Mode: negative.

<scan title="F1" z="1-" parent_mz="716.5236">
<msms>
  <p mass="78.9591" h="21" assignment="O3P-"/>
  <p mass="140.0119" h="5" assignment="C2H7NO4P-"/>
  <p mass="196.0382" h="3"/>
  <p mass="253.2174" h="8" assignment="C16H29O2-"/>
  <p mass="254.2200" h="3"/>
  <p mass="255.2329" h="40" assignment="C16H31O2-"/>
  <p mass="267.2334" h="2"/>
  <p mass="281.2486" h="100" assignment="C18H33O2-"/>
  <p mass="283.2623" h="2"/>
</msms>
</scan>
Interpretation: Head-group and chain ions give phosphatidylethanolamine: PE 16:0_18:1, C39H76NO8P, [M-H]-. Chain lengths come from the fragments; sn-positions and double-bond positions are open. Eluted at 2.4 min. Energy setting: 77.

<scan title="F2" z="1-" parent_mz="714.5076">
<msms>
  <p mass="78.9591" h="20" assignment="O3P-"/>
  <p mass="140.0122" h="5" assignment="C2H7NO4P-"/>
  <p mass="196.0385" h="4"/>
  <p mass="253.2176" h="100" assignment="C16H29O2-"/>
  <p mass="253.2524" h="2"/>
  <p mass="267.2343" h="4"/>
  <p mass="279.2326" h="2"/>
  <p mass="281.2487" h="52" assignment="C18H33O2-"/>
  <p mass="478.2944" h="2"/>
</msms>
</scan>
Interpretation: Head-group and chain ions give phosphatidylethanolamine: PE 16:1_18:1, C39H74NO8P, [M-H]-. Eluted at 2.5 min. Energy setting: 77.

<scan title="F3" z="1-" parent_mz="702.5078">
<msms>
  <p mass="78.9592" h="16" assignment="O3P-"/>
  <p mass="140.0125" h="3"/>
  <p mass="196.0389" h="3"/>
  <p mass="253.2184" h="5" assignment="C16H29O2-"/>
  <p mass="255.2330" h="33" assignment="C16H31O2-"/>
  <p mass="267.2331" h="100" assignment="C17H31O2-"/>
  <p mass="452.2755" h="2"/>
</msms>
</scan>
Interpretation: phosphatidylethanolamine; PE 16:0_17:1; C38H74NO8P; [M-H]-. Double-bond positions are not determined. Eluted at 2.5 min. Energy setting: 77.

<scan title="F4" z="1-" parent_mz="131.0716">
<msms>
  <p mass="40.0187" h="8"/>
  <p mass="69.0349" h="8" assignment="C4H5O- (C2H6O2 lost)"/>
  <p mass="85.0661" h="100" assignment="C5H9O- (CH2O2 lost)"/>
  <p mass="99.0090" h="12"/>
  <p mass="131.0715" h="75" assignment="C6H11O3- precursor"/>
</msms>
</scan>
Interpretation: Composition C6H11O3-; not identified further. Eluted at 2.5 min. Energy setting: 77.

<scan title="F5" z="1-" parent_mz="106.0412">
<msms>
  <p mass="41.0145" h="66"/>
  <p mass="43.9621" h="15"/>
  <p mass="65.0147" h="17" assignment="C3HN2- (C2H3N lost)"/>
  <p mass="79.0537" h="13"/>
  <p mass="106.0413" h="100" assignment="C5H4N3- precursor"/>
</msms>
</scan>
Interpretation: C5H4N3-; most likely C5H5N3 as [M-H]-. No structure assigned. Eluted at 2.5 min. Energy setting: 77.

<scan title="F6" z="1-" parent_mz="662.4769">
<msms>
  <p mass="72.9761" h="3"/>
  <p mass="78.9592" h="15" assignment="O3P-"/>
  <p mass="140.0120" h="4"/>
  <p mass="177.2045" h="3"/>
  <p mass="196.0379" h="4" assignment="C5H11NO5P-"/>
  <p mass="204.8086" h="3"/>
  <p mass="227.2019" h="100" assignment="C14H27O2-"/>
  <p mass="228.2026" h="3"/>
  <p mass="255.2330" h="48" assignment="C16H31O2-"/>
  <p mass="452.2784" h="4"/>
</msms>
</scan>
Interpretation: [M-H]- of PE 14:0_16:0, C35H70NO8P (rule-based lipid annotation). Eluted at 2.5 min. Energy setting: 77.

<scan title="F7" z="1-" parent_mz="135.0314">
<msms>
  <p mass="65.0146" h="11" assignment="C3HN2- (C2H2N2O lost)"/>
  <p mass="66.0098" h="6"/>
  <p mass="72.9165" h="2"/>
  <p mass="80.9652" h="8"/>
  <p mass="92.0255" h="57" assignment="C4H2N3- (HNCO lost)"/>
  <p mass="99.9259" h="7"/>
  <p mass="135.0315" h="100" assignment="C5H3N4O- precursor"/>
</msms>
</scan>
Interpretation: Composition C5H3N4O-; not identified further. Likely class: Imidazopyrimidines. Eluted at 2.5 min. Energy setting: 77.

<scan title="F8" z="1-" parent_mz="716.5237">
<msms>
  <p mass="78.9591" h="19" assignment="O3P-"/>
  <p mass="140.0118" h="6" assignment="C2H7NO4P-"/>
  <p mass="196.0390" h="5" assignment="C5H11NO5P-"/>
  <p mass="253.2179" h="7" assignment="C16H29O2-"/>
  <p mass="254.2216" h="3"/>
  <p mass="255.2331" h="42" assignment="C16H31O2-"/>
  <p mass="281.2198" h="2"/>
  <p mass="281.2487" h="100" assignment="C18H33O2-"/>
  <p mass="283.2607" h="3"/>
  <p mass="452.2813" h="3"/>
</msms>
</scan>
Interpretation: Lipid: PE 16:0_18:1 (C39H76NO8P, [M-H]-). Eluted at 2.5 min. Energy setting: 77.

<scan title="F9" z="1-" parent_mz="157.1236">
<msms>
  <p mass="44.9367" h="10"/>
  <p mass="59.0140" h="100" assignment="C2H3O2- (C7H14 lost)"/>
  <p mass="112.9234" h="12"/>
  <p mass="157.1238" h="67" assignment="C9H17O2- precursor"/>
</msms>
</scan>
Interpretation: C9H17O2-; most likely C9H18O2 as [M-H]-. No structure assigned. Eluted at 2.5 min. Energy setting: 77.

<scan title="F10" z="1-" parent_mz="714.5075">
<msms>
  <p mass="78.9591" h="17" assignment="O3P-"/>
  <p mass="140.0121" h="7" assignment="C2H7NO4P-"/>
  <p mass="196.0391" h="3"/>
  <p mass="253.1828" h="2"/>
  <p mass="253.2175" h="100" assignment="C16H29O2-"/>
  <p mass="253.2516" h="2"/>
  <p mass="267.2323" h="5" assignment="C17H31O2-"/>
  <p mass="279.2341" h="2"/>
  <p mass="281.2488" h="51" assignment="C18H33O2-"/>
</msms>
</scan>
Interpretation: PE 16:1_18:1, C39H74NO8P, [M-H]-; phosphatidylethanolamine by its class-specific fragments. Eluted at 2.5 min. Energy setting: 77.

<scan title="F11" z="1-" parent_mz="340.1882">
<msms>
  <p mass="60.0616" h="13"/>
  <p mass="101.1207" h="16"/>
  <p mass="116.0718" h="100" assignment="C5H10NO2-"/>
  <p mass="127.0516" h="27" assignment="C5H7N2O2-"/>
  <p mass="130.0878" h="58" assignment="C6H12NO2-"/>
  <p mass="223.1096" h="69" assignment="C11H15N2O3-"/>
  <p mass="296.1973" h="33" assignment="C15H26N3O3- (CO2 lost)"/>
  <p mass="340.1909" h="45" assignment="C16H26N3O5- precursor"/>
</msms>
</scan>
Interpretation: Composition C16H26N3O5-; not identified further. Eluted at 2.5 min. Energy setting: 77.

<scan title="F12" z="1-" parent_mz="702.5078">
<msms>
  <p mass="78.9591" h="16" assignment="O3P-"/>
  <p mass="140.0120" h="4" assignment="C2H7NO4P-"/>
  <p mass="196.0380" h="3"/>
  <p mass="253.2187" h="4"/>
  <p mass="255.2331" h="39" assignment="C16H31O2-"/>
  <p mass="267.2330" h="100" assignment="C17H31O2-"/>
  <p mass="281.2490" h="3"/>
</msms>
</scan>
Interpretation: PE 16:0_17:1, C38H74NO8P, [M-H]-; phosphatidylethanolamine by its class-specific fragments. Eluted at 2.5 min. Energy setting: 77.

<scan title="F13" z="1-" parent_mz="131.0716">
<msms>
  <p mass="75.0695" h="9"/>
  <p mass="85.0660" h="100" assignment="C5H9O- (CH2O2 lost)"/>
  <p mass="89.0050" h="9"/>
  <p mass="99.0091" h="19"/>
  <p mass="131.0716" h="100" assignment="C6H11O3- precursor"/>
</msms>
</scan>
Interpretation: Composition C6H11O3-; not identified further. Eluted at 2.5 min. Energy setting: 77.

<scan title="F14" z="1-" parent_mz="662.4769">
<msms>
  <p mass="78.9591" h="14" assignment="O3P-"/>
  <p mass="114.9665" h="2"/>
  <p mass="140.0122" h="5" assignment="C2H7NO4P-"/>
  <p mass="196.0377" h="3"/>
  <p mass="227.2020" h="100" assignment="C14H27O2-"/>
  <p mass="255.2329" h="39" assignment="C16H31O2-"/>
  <p mass="389.0263" h="3"/>
</msms>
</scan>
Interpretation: Fragments are those of a phosphatidylethanolamine. Mass fits PE 14:0_16:0, C35H70NO8P, as [M-H]-. Eluted at 2.5 min. Energy setting: 77.

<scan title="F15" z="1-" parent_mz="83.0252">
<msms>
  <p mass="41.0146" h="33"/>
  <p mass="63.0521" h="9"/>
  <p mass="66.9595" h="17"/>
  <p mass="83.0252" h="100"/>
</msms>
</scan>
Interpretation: Composition C3H3N2O-; not identified further. Eluted at 2.5 min. Energy setting: 77.
Chance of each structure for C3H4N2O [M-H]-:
1,3-Dihydroimidazol-2-one, O=c1[nH]cc[nH]1 0.28
4H-1,3-oxazol-5-imine, N=C1CN=CO1 0.05
Cyanoacetamide, N#CCC(N)=O 0.05
something else 0.62

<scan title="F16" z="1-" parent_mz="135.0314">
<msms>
  <p mass="41.0147" h="1"/>
  <p mass="65.0147" h="10" assignment="C3HN2- (C2H2N2O lost)"/>
  <p mass="66.0099" h="4"/>
  <p mass="66.9660" h="1"/>
  <p mass="71.9455" h="1"/>
  <p mass="80.9655" h="7"/>
  <p mass="92.0255" h="49" assignment="C4H2N3- (HNCO lost)"/>
  <p mass="99.9261" h="3"/>
  <p mass="135.0315" h="100" assignment="C5H3N4O- precursor"/>
</msms>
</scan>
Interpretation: Composition C5H3N4O-; not identified further. Likely class: Imidazopyrimidines. Eluted at 2.6 min. Energy setting: 77.

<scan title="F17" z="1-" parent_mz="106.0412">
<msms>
  <p mass="41.0146" h="74"/>
  <p mass="64.0195" h="20" assignment="C4H2N- (CH2N2 lost)"/>
  <p mass="65.0147" h="23" assignment="C3HN2- (C2H3N lost)"/>
  <p mass="106.0413" h="100" assignment="C5H4N3- precursor"/>
</msms>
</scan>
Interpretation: Composition C5H4N3-; not identified further. Eluted at 2.6 min. Energy setting: 77.

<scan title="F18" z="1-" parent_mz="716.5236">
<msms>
  <p mass="78.9591" h="12" assignment="O3P-"/>
  <p mass="140.0117" h="5" assignment="C2H7NO4P-"/>
  <p mass="196.0383" h="3"/>
  <p mass="253.2176" h="9" assignment="C16H29O2-"/>
  <p mass="254.2204" h="3"/>
  <p mass="255.2331" h="41" assignment="C16H31O2-"/>
  <p mass="281.2487" h="100" assignment="C18H33O2-"/>
  <p mass="282.2521" h="2"/>
  <p mass="283.2632" h="2"/>
</msms>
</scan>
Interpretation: PE 16:0_18:1, C39H76NO8P, [M-H]-; phosphatidylethanolamine by its class-specific fragments. Eluted at 2.6 min. Energy setting: 77.

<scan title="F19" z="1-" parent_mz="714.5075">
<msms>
  <p mass="78.9590" h="20" assignment="O3P-"/>
  <p mass="140.0124" h="5" assignment="C2H7NO4P-"/>
  <p mass="196.0387" h="3"/>
  <p mass="253.1830" h="2"/>
  <p mass="253.2174" h="100" assignment="C16H29O2-"/>
  <p mass="267.2333" h="5" assignment="C17H31O2-"/>
  <p mass="279.2326" h="3"/>
  <p mass="281.2487" h="48" assignment="C18H33O2-"/>
</msms>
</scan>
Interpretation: PE 16:1_18:1, C39H74NO8P, [M-H]-; phosphatidylethanolamine by its class-specific fragments. Eluted at 2.6 min. Energy setting: 77.

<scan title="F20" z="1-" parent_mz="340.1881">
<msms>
  <p mass="82.0299" h="20" assignment="C4H4NO-"/>
  <p mass="116.0718" h="100" assignment="C5H10NO2-"/>
  <p mass="130.0877" h="65" assignment="C6H12NO2-"/>
  <p mass="153.0401" h="15"/>
  <p mass="223.1107" h="24"/>
  <p mass="248.9897" h="15"/>
  <p mass="296.1986" h="34" assignment="C15H26N3O3- (CO2 lost)"/>
  <p mass="298.8874" h="14"/>
  <p mass="340.1902" h="54" assignment="C16H26N3O5- precursor"/>
</msms>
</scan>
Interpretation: Composition C16H26N3O5-; not identified further. Eluted at 2.6 min. Energy setting: 77.

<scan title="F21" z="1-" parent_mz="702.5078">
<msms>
  <p mass="78.9591" h="18" assignment="O3P-"/>
  <p mass="140.0123" h="5" assignment="C2H7NO4P-"/>
  <p mass="196.0382" h="3"/>
  <p mass="253.2176" h="4" assignment="C16H29O2-"/>
  <p mass="255.2331" h="36" assignment="C16H31O2-"/>
  <p mass="267.1954" h="3"/>
  <p mass="267.2331" h="100" assignment="C17H31O2-"/>
  <p mass="267.2874" h="2"/>
</msms>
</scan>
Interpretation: Level 3: PE 16:0_17:1 | C38H74NO8P | [M-H]-. Chain lengths come from the fragments; sn-positions and double-bond positions are open. Eluted at 2.6 min. Energy setting: 77.

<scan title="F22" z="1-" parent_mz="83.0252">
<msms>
  <p mass="40.0068" h="13"/>
  <p mass="41.0146" h="45"/>
  <p mass="41.9986" h="10" assignment="CNO- (C2H3N lost)"/>
  <p mass="68.0019" h="12" assignment="C2N2O-•"/>
  <p mass="83.0252" h="100" assignment="C3H3N2O- precursor"/>
</msms>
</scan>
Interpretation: C3H3N2O-; most likely C3H4N2O as [M-H]-. No structure assigned. Eluted at 2.6 min. Energy setting: 77.
Chance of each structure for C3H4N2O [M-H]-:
N-cyanoacetamide, CC(=O)NC#N 0.43
something else 0.57

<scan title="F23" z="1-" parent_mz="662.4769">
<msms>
  <p mass="78.9590" h="18" assignment="O3P-"/>
  <p mass="140.0125" h="6" assignment="C2H7NO4P-"/>
  <p mass="196.0386" h="5" assignment="C5H11NO5P-"/>
  <p mass="227.2018" h="100" assignment="C14H27O2-"/>
  <p mass="255.2331" h="33" assignment="C16H31O2-"/>
  <p mass="351.1743" h="3"/>
  <p mass="518.5062" h="3"/>
  <p mass="554.2155" h="3"/>
</msms>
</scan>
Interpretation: phosphatidylethanolamine; PE 14:0_16:0; C35H70NO8P; [M-H]-. Eluted at 2.6 min. Energy setting: 77.

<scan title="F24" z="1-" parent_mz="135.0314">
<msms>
  <p mass="47.9242" h="1"/>
  <p mass="65.0147" h="14" assignment="C3HN2- (C2H2N2O lost)"/>
  <p mass="66.0097" h="7"/>
  <p mass="80.9651" h="1"/>
  <p mass="92.0255" h="60" assignment="C4H2N3- (HNCO lost)"/>
  <p mass="99.9257" h="6"/>
  <p mass="107.0366" h="2"/>
  <p mass="135.0315" h="100" assignment="C5H3N4O- precursor"/>
</msms>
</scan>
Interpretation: Composition C5H3N4O-; not identified further. Likely class: Imidazopyrimidines. Eluted at 2.6 min. Energy setting: 77.

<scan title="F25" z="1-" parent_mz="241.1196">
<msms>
  <p mass="82.0304" h="35" assignment="C4H4NO-"/>
  <p mass="171.1345" h="17"/>
  <p mass="197.1293" h="100" assignment="C10H17N2O2- (CO2 lost)"/>
  <p mass="213.0663" h="17"/>
  <p mass="241.1199" h="46" assignment="C11H17N2O4- precursor"/>
</msms>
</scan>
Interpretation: C11H17N2O4-; most likely C11H18N2O4 as [M-H]-. No structure assigned. Eluted at 2.6 min. Energy setting: 77.
Chance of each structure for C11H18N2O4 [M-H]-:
Pyroglutamylleucine, CC(C)CC(NC(=O)C1CCC(=O)N1)C(=O)O 0.37
PyroglutamylIsoleucine, CCC(C)C(NC(=O)C1CCC(=O)N1)C(=O)O 0.03
CC(C)CC1NC(=O)C(CCC(=O)O)NC1=O 0.03
something else 0.57

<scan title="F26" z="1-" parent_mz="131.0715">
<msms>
  <p mass="61.9885" h="14"/>
  <p mass="69.0343" h="12" assignment="C4H5O- (C2H6O2 lost)"/>
  <p mass="85.0661" h="100" assignment="C5H9O- (CH2O2 lost)"/>
  <p mass="99.0091" h="21"/>
  <p mass="131.0719" h="79" assignment="C6H11O3- precursor"/>
</msms>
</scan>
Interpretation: Composition C6H11O3-; not identified further. Likely class: Fatty Acyls. Eluted at 2.6 min. Energy setting: 77.

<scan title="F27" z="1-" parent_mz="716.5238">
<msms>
  <p mass="78.9591" h="16" assignment="O3P-"/>
  <p mass="140.0124" h="4"/>
  <p mass="196.0389" h="3"/>
  <p mass="253.2177" h="8" assignment="C16H29O2-"/>
  <p mass="254.2206" h="3"/>
  <p mass="255.2332" h="40" assignment="C16H31O2-"/>
  <p mass="255.2676" h="2"/>
  <p mass="281.2193" h="2"/>
  <p mass="281.2488" h="100" assignment="C18H33O2-"/>
</msms>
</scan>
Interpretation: Head-group and chain ions give phosphatidylethanolamine: PE 16:0_18:1, C39H76NO8P, [M-H]-. Chain lengths come from the fragments; sn-positions and double-bond positions are open. Eluted at 2.6 min. Energy setting: 77.

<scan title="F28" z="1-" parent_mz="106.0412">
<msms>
  <p mass="41.0146" h="59"/>
  <p mass="64.0193" h="12" assignment="C4H2N- (CH2N2 lost)"/>
  <p mass="65.0146" h="14" assignment="C3HN2- (C2H3N lost)"/>
  <p mass="106.0413" h="100" assignment="C5H4N3- precursor"/>
</msms>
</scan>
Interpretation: C5H4N3-; most likely C5H5N3 as [M-H]-. No structure assigned. Eluted at 2.6 min. Energy setting: 77.
Chance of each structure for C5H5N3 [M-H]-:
5-ethynyl-1H-imidazol-2-amine, C#Cc1cnc(N)[nH]1 0.11
CC(CC#N)=NC#N (in silico) 0.04
something else 0.85

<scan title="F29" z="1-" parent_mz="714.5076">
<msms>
  <p mass="78.9592" h="18" assignment="O3P-"/>
  <p mass="140.0122" h="5" assignment="C2H7NO4P-"/>
  <p mass="196.0375" h="3"/>
  <p mass="253.1833" h="3"/>
  <p mass="253.2175" h="100" assignment="C16H29O2-"/>
  <p mass="253.2520" h="3"/>
  <p mass="267.2342" h="4" assignment="C17H31O2-"/>
  <p mass="279.2322" h="3"/>
  <p mass="281.2484" h="49" assignment="C18H33O2-"/>
</msms>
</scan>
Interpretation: Lipid: PE 16:1_18:1 (C39H74NO8P, [M-H]-). Eluted at 2.7 min. Energy setting: 77.

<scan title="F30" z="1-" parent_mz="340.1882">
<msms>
  <p mass="116.0718" h="100" assignment="C5H10NO2-"/>
  <p mass="130.0877" h="89" assignment="C6H12NO2-"/>
  <p mass="166.0881" h="15" assignment="C9H12NO2-"/>
  <p mass="180.1040" h="13" assignment="C10H14NO2-"/>
  <p mass="185.1655" h="15" assignment="C10H21N2O-"/>
  <p mass="197.1298" h="20" assignment="C10H17N2O2-"/>
  <p mass="209.0938" h="16" assignment="C10H13N2O3-"/>
  <p mass="223.1086" h="36" assignment="C11H15N2O3-"/>
  <p mass="296.1994" h="30"/>
  <p mass="340.1874" h="60" assignment="C16H26N3O5- precursor"/>
</msms>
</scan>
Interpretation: Composition C16H26N3O5-; not identified further. Eluted at 2.7 min. Energy setting: 77.

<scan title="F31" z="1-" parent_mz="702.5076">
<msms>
  <p mass="78.9591" h="19" assignment="O3P-"/>
  <p mass="140.0124" h="8" assignment="C2H7NO4P-"/>
  <p mass="196.0395" h="2"/>
  <p mass="241.2189" h="2"/>
  <p mass="253.2173" h="5" assignment="C16H29O2-"/>
  <p mass="255.2331" h="42" assignment="C16H31O2-"/>
  <p mass="267.1959" h="3"/>
  <p mass="267.2331" h="100" assignment="C17H31O2-"/>
  <p mass="281.2479" h="3"/>
</msms>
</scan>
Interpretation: Fragments are those of a phosphatidylethanolamine. Mass fits PE 16:0_17:1, C38H74NO8P, as [M-H]-. Eluted at 2.7 min. Energy setting: 77.

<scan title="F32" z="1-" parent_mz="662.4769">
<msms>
  <p mass="78.9589" h="14" assignment="O3P-"/>
  <p mass="92.9195" h="3"/>
  <p mass="140.0126" h="5" assignment="C2H7NO4P-"/>
  <p mass="152.1268" h="3"/>
  <p mass="186.7812" h="3"/>
  <p mass="196.0410" h="4"/>
  <p mass="227.2019" h="100" assignment="C14H27O2-"/>
  <p mass="255.2331" h="44" assignment="C16H31O2-"/>
  <p mass="583.4435" h="3"/>
  <p mass="620.1337" h="3"/>
</msms>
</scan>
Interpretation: Fragments are those of a phosphatidylethanolamine. Mass fits PE 14:0_16:0, C35H70NO8P, as [M-H]-. Eluted at 2.7 min. Energy setting: 77.

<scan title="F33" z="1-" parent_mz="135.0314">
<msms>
  <p mass="65.0146" h="11" assignment="C3HN2- (C2H2N2O lost)"/>
  <p mass="66.0099" h="5"/>
  <p mass="92.0256" h="47" assignment="C4H2N3- (HNCO lost)"/>
  <p mass="99.9261" h="2"/>
  <p mass="135.0315" h="100" assignment="C5H3N4O- precursor"/>
</msms>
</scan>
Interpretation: Composition C5H3N4O-; not identified further. Likely class: Imidazopyrimidines. Eluted at 2.7 min. Energy setting: 77.

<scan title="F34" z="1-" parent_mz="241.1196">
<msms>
  <p mass="62.0282" h="13"/>
  <p mass="67.0975" h="15"/>
  <p mass="82.0300" h="19" assignment="C4H4NO-"/>
  <p mass="112.0404" h="19" assignment="C5H6NO2-"/>
  <p mass="116.0717" h="16" assignment="C5H10NO2-"/>
  <p mass="179.0172" h="15"/>
  <p mass="197.1303" h="100" assignment="C10H17N2O2- (CO2 lost)"/>
  <p mass="241.1201" h="54" assignment="C11H17N2O4- precursor"/>
</msms>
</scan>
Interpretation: C11H17N2O4-; most likely C11H18N2O4 as [M-H]-. No structure assigned. Likely class: Carboxylic acids and derivatives. Eluted at 2.7 min. Energy setting: 77.
Chance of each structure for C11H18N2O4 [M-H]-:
Pyroglutamylleucine, CC(C)CC(NC(=O)C1CCC(=O)N1)C(=O)O 0.41
PyroglutamylIsoleucine, CCC(C)C(NC(=O)C1CCC(=O)N1)C(=O)O 0.28
2-[(5-oxopyrrolidine-2-carbonyl)amino]hexanoic acid, CCCCC(NC(=O)C1CCC(=O)N1)C(=O)O 0.05
something else 0.26

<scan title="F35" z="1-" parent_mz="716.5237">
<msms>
  <p mass="78.9591" h="18" assignment="O3P-"/>
  <p mass="140.0120" h="5" assignment="C2H7NO4P-"/>
  <p mass="196.0394" h="3"/>
  <p mass="253.2174" h="7" assignment="C16H29O2-"/>
  <p mass="254.2213" h="3"/>
  <p mass="255.2331" h="39" assignment="C16H31O2-"/>
  <p mass="281.2075" h="2"/>
  <p mass="281.2488" h="100" assignment="C18H33O2-"/>
  <p mass="452.2804" h="3"/>
</msms>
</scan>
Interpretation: PE 16:0_18:1, C39H76NO8P, [M-H]-; phosphatidylethanolamine by its class-specific fragments. Double-bond positions are not determined. Eluted at 2.7 min. Energy setting: 77.

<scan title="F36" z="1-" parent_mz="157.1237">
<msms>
  <p mass="59.0140" h="100" assignment="C2H3O2- (C7H14 lost)"/>
  <p mass="111.9214" h="15"/>
  <p mass="113.0613" h="13" assignment="C6H9O2- (C3H8 lost)"/>
  <p mass="157.1239" h="74" assignment="C9H17O2- precursor"/>
</msms>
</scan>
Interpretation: C9H17O2-; most likely C9H18O2 as [M-H]-. No structure assigned. Eluted at 2.7 min. Energy setting: 77.
Chance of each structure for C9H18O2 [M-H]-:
Heptyl acetate, CCCCCCCOC(C)=O 0.28
something else 0.72

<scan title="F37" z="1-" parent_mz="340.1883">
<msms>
  <p mass="82.0301" h="9" assignment="C4H4NO-"/>
  <p mass="116.0719" h="100" assignment="C5H10NO2-"/>
  <p mass="127.0516" h="13" assignment="C5H7N2O2-"/>
  <p mass="130.0875" h="48" assignment="C6H12NO2-"/>
  <p mass="180.1041" h="17" assignment="C10H14NO2-"/>
  <p mass="185.1664" h="12" assignment="C10H21N2O-"/>
  <p mass="209.0945" h="11"/>
  <p mass="223.1093" h="32" assignment="C11H15N2O3-"/>
  <p mass="296.1981" h="30" assignment="C15H26N3O3- (CO2 lost)"/>
  <p mass="340.1875" h="44" assignment="C16H26N3O5- precursor"/>
</msms>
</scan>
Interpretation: Composition C16H26N3O5-; not identified further. Eluted at 2.7 min. Energy setting: 77.

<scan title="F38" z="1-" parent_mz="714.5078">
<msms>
  <p mass="78.9591" h="18" assignment="O3P-"/>
  <p mass="140.0122" h="5" assignment="C2H7NO4P-"/>
  <p mass="196.0390" h="5" assignment="C5H11NO5P-"/>
  <p mass="253.1836" h="3"/>
  <p mass="253.2176" h="100" assignment="C16H29O2-"/>
  <p mass="253.2527" h="2"/>
  <p mass="267.2338" h="4"/>
  <p mass="281.2487" h="50" assignment="C18H33O2-"/>
</msms>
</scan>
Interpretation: [M-H]- of PE 16:1_18:1, C39H74NO8P (rule-based lipid annotation). Eluted at 2.7 min. Energy setting: 77.

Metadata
Acquired on: Thermo Orbitrap Exploris 240
This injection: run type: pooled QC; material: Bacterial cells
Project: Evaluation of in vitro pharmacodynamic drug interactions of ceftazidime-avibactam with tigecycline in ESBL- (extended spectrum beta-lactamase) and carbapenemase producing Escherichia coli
